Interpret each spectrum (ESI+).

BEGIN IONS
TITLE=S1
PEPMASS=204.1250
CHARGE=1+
204.125 100 C9H18NO4+ precursor
85.029 31 C4H5O2+
145.050 10 C6H9O4+ (loss of C3H9N)
144.103 5 C7H14NO2+ (loss of C2H4O2)
86.033 1
END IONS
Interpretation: Composition C9H18NO4+; not identified further. Likely class: Carboxylic acids and derivatives. RT = 0.3 min

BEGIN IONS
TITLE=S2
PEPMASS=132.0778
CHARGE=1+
132.078 100 C4H10N3O2+ precursor
90.055 12 C3H8NO2+ (loss of CH2N2)
86.097 11
114.067 1 C4H8N3O+ (loss of H2O)
87.056 1 C3H7N2O+ (loss of CH3NO)
END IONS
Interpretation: Best structure, with high confidence: Creatine, CN(CC(=O)O)C(=N)N (C4H9N3O2, [M+H]+). Likely class: Carboxylic acids and derivatives. RT = 0.3 min.
Structure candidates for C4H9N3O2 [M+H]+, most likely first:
Creatine, CN(CC(=O)O)C(=N)N: 0.92
other: 0.08

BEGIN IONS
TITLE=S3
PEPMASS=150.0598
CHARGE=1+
150.060 100 C5H12NO2S+ precursor
133.033 37 C5H9O2S+ (loss of NH3)
104.053 30 C4H10NS+ (loss of CH2O2)
102.056 7 C4H8NO2+ (loss of CH4S)
128.023 2
134.036 2
103.062 1
85.047 1
131.053 1
END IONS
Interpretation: Best structure, with high confidence: Methionine, CSCCC(N)C(=O)O (C5H11NO2S, [M+H]+). RT = 0.3 min.
Structure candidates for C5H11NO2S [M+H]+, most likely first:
Methionine, CSCCC(N)C(=O)O: 0.91
other: 0.09

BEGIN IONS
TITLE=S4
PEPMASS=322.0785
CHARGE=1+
212.057 100 C9H10NO5+
194.046 89 C9H8NO4+
276.075 69 C10H14NO8+ (loss of CH2O2)
286.057 62 C11H12NO8+ (loss of 2 H2O)
130.050 60 C5H8NO3+
258.062 58 C10H12NO7+ (loss of CH2O2 + H2O)
304.068 58 C11H14NO9+ (loss of H2O)
240.049 54
176.036 48 C9H6NO3+
84.045 40 C4H6NO+
322.077 37 C11H16NO10+ precursor
156.031 29 C6H6NO4+
138.020 27 C6H4NO3+
213.057 27
222.045 25
152.035 25 C7H6NO3+
102.055 21 C4H8NO2+
148.062 20 C5H10NO4+
277.076 18
166.049 18
174.041 17 C6H8NO5+
244.049 12 C9H10NO7+ (loss of C2H6O3)
287.055 12
184.075 11
304.031 10
132.080 10
241.057 10 C7H13O9+ (loss of C4H3NO)
177.040 9
250.042 9
198.041 9 C8H8NO5+
90.037 9
250.956 9
157.986 8
116.965 8
226.040 8
180.028 8
END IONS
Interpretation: C11H16NO10+; most likely C11H15NO10 as [M+H]+. No structure assigned. Likely class: Carboxylic acids and derivatives. RT = 0.4 min.
Structure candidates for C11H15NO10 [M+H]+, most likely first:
O=C(O)CCC(NC(=O)CC(O)(CC(=O)O)C(=O)O)C(=O)O: 0.37
O=C(O)CCC(NC(=O)C(O)(CC(=O)O)CC(=O)O)C(=O)O: 0.11
NC(CCC(=O)O)C(=O)OC(CC(=O)O)(CC(=O)O)C(=O)O: 0.06
other: 0.46

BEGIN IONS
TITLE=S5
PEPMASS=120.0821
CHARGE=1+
120.082 100 C8H10N+ precursor
103.055 12 C8H7+ (loss of NH3)
77.043 6
101.028 3
END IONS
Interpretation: Composition C8H10N+; not identified further. Possibly formed in the source. RT = 0.6 min

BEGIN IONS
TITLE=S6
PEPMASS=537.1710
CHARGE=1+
137.046 100
269.090 36
268.108 12
136.064 11 C5H6N5+
138.050 8
END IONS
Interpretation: Composition C20H25N8O10+; not identified further. Likely class: Purine nucleosides. RT = 0.8 min.
Structure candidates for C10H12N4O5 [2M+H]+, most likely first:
Inosine, O=c1nc[nH]c2c1ncn2C1OC(CO)C(O)C1O: 0.30
other: 0.70

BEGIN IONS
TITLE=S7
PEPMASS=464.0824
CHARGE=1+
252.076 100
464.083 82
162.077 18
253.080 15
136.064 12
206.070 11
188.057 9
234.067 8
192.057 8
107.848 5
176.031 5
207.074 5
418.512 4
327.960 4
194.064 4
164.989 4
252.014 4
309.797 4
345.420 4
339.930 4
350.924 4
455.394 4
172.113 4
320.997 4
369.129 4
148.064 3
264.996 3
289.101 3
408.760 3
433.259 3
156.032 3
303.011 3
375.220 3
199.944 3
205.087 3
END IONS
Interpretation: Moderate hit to 2-[[9-[(2S,3S,4R,5R)-3,4-dihydroxy-5-(phosphonooxymethyl)oxolan-2-yl]purin-6-yl]amino]butanedioic acid, O=C(O)CC(Nc1ncnc2c1ncn2C1OC(COP(=O)(O)O)C(O)C1O)C(=O)O; C14H18N5O11P as [M+H]+. The formula is firmer than the structure. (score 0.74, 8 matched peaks). RT = 0.9 min

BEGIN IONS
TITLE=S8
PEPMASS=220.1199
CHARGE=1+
220.120 100 C9H18NO5+ precursor
90.056 20 C3H8NO2+
202.109 13 C9H16NO4+ (loss of H2O)
184.098 5 C9H14NO3+ (loss of 2 H2O)
142.086 5 C7H12NO2+ (loss of C2H6O3)
98.027 2
124.077 2 C7H10NO+ (loss of C2H8O4)
103.075 2 C5H11O2+
203.110 2
186.089 1
204.119 1
116.031 1
160.113 1
216.143 1
91.052 1
166.089 1 C9H12NO2+ (loss of 3 H2O)
112.078 1
120.050 1
125.085 1
156.102 1 C8H14NO2+ (loss of CH2O2 + H2O)
198.960 1
200.024 1
173.127 1
85.055 1
185.007 1
94.067 1
160.102 1
196.075 1
END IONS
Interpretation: Level 3: C9H17NO5 | [M+H]+ | pantothenic acid or isomer | CC(C)(CO)C(O)C(=O)NCCC(=O)O. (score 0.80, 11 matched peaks). RT = 1.2 min

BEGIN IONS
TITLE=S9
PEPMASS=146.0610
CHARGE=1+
146.061 100 C9H8NO+ precursor
118.065 37 C8H8N+ (loss of CO)
119.068 8
122.019 8
127.037 4
119.037 4
86.096 4
124.043 4
99.045 3
END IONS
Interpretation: Composition C9H8NO+; not identified further. Possibly formed in the source. RT = 1.4 min

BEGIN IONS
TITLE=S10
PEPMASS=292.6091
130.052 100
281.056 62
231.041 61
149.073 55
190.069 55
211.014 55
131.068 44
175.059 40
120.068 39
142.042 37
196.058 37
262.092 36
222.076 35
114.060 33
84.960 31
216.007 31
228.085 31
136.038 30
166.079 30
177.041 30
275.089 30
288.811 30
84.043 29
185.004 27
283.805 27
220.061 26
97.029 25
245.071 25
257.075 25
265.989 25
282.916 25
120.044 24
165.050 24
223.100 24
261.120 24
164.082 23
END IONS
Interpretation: Unassigned. RT = 1.5 min

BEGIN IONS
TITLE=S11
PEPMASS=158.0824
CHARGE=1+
158.084 100 C7H12NO3+ precursor
116.071 22 C5H10NO2+ (loss of C2H2O)
112.076 8 C6H10NO+ (loss of CH2O2)
99.046 6 C5H7O2+ (loss of C2H5NO)
76.042 5
133.979 5
141.964 5
97.970 4
125.001 4
129.979 4
106.992 4
97.065 4 C6H9O+ (loss of CH3NO2)
153.952 3
111.969 3
121.028 2
END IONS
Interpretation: C7H12NO3+; most likely C7H11NO3 as [M+H]+. No structure assigned. RT = 1.6 min.
Structure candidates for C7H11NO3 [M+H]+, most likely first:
N-acetylproline, CC(=O)N1CCCC1C(=O)O: 0.20
N-Acetyl-g-hydroxyvaline lactone, CC(=O)NC1C(=O)OCC1C: 0.05
N-[(3S)-2-methyl-5-oxooxolan-3-yl]acetamide, CC(=O)NC1CC(=O)OC1C: 0.05
other: 0.70

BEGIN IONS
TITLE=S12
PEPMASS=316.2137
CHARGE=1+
316.215 100 C16H30NO5+ precursor
144.067 65 C6H10NO3+
204.088 23 C8H14NO5+
149.064 12
116.071 11 C5H10NO2+
158.080 10
145.072 6
126.057 4 C6H8NO2+
270.208 4 C15H28NO3+ (loss of CH2O2)
245.037 3
140.072 3 C7H10NO2+
290.143 3
187.084 2
295.184 2
99.853 2
112.999 2
206.979 2
205.097 2
271.222 2
85.102 2
179.022 2
END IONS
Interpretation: C16H30NO5+; most likely C16H29NO5 as [M+H]+. No structure assigned. Likely class: Carboxylic acids and derivatives. RT = 2.5 min

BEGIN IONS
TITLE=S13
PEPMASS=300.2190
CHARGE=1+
300.220 100 C16H30NO4+ precursor
128.072 32 C6H10NO2+
188.094 18 C8H14NO4+
142.088 12 C7H12NO2+
254.214 6 C15H28NO2+ (loss of CH2O2)
100.076 3 C5H10NO+
189.095 2
231.109 1
143.091 1
129.075 1
199.103 1
255.263 1
283.271 1
167.018 1
208.940 1
END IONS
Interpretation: C16H30NO4+; most likely C16H29NO4 as [M+H]+. No structure assigned. RT = 2.6 min.
Structure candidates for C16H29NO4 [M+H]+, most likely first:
4-(2-ethylhexoxy)-4-oxo-2-pyrrolidin-1-ylbutanoic acid, CCCCC(CC)COC(=O)CC(C(=O)O)N1CCCC1: 0.22
CCCCC(CC)COC(=O)CCN1CCCC1C(=O)O (in silico): 0.08
other: 0.70

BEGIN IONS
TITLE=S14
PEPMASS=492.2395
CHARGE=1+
492.239 100 C21H38N3O8S+ precursor
363.197 68 C16H31N2O5S+
417.206 23 C19H33N2O6S+ (loss of C2H5NO2)
216.035 16 C8H10NO4S+
260.170 16 C13H26NO2S+
130.033 15 C5H8NOS+
234.046 14 C8H12NO5S+
148.044 13 C5H10NO2S+
144.014 7
364.203 7
217.128 5 C11H21O2S+
105.002 5 C3H5O2S+
346.177 5 C18H24N3O4+
418.212 5
129.064 4
113.134 4 C8H17+
261.174 3
365.197 3
233.058 3 C11H9N2O4+
116.018 3 C4H6NOS+
251.071 3
259.084 2
END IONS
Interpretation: C21H38N3O8S+; most likely C21H37N3O8S as [M+H]+. No structure assigned. Likely class: Carboxylic acids and derivatives. RT = 2.6 min

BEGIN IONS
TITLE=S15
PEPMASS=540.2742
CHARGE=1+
233.192 100 C16H25O+
308.092 43
234.193 21
179.051 19
217.161 9 C15H21O+
233.154 5
460.066 5
507.491 4
510.005 4
309.093 4
331.189 3
162.024 3
180.046 3
84.042 3
453.184 3
498.495 3
END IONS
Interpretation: C26H42N3O7S+; most likely C26H41N3O7S as [M+H]+. No structure assigned. Likely class: Carboxylic acids and derivatives. RT = 2.7 min

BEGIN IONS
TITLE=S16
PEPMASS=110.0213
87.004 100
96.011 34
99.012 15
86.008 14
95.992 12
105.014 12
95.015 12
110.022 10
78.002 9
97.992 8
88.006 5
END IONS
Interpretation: No annotation. RT = 2.9 min

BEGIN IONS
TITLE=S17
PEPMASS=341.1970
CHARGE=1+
267.124 100 C14H19O5+ (loss of C4H10O)
163.114 81 C11H15O+
149.061 59 C9H9O2+
285.136 47 C14H21O6+ (loss of C4H8)
323.188 36 C18H27O5+ (loss of H2O)
286.140 20
107.050 19 C7H7O+
324.188 16
268.125 13
150.065 8
162.085 6
267.068 6
336.203 5
308.241 5
133.107 5
269.126 5
147.084 4
159.079 4
326.145 4
328.176 4
105.049 4
135.083 4
160.085 4
190.097 4
285.084 4
183.078 4
211.081 4
213.094 4
218.152 4
137.081 3
269.956 3
83.039 3
101.059 3
153.071 3
234.995 3
250.144 3
END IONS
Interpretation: C18H29O6+; most likely C18H28O6 as [M+H]+. No structure assigned. RT = 3.2 min.
Structure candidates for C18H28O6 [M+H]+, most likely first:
CC(C)(C)c1cc(CCC(=O)OCC(CO)(CO)CO)ccc1O (in silico): 0.21
other: 0.79

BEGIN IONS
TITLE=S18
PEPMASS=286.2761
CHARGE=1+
286.275 100 C17H36NO2+ precursor
268.266 74 C17H34NO+ (loss of H2O)
269.270 15
86.060 5 C4H8NO+
100.076 3 C5H10NO+
270.280 3
END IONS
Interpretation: C17H36NO2+; most likely C17H35NO2 as [M+H]+. No structure assigned. RT = 3.3 min

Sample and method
Source: Mus musculus
Instrument: Bruker impact HD (Q-TOF)
Preparation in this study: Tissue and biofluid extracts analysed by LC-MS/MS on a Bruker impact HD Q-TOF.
Sample metadata: material: fetal brain; treatment: saline (vehicle control); time: embryonic day 17.5
Project: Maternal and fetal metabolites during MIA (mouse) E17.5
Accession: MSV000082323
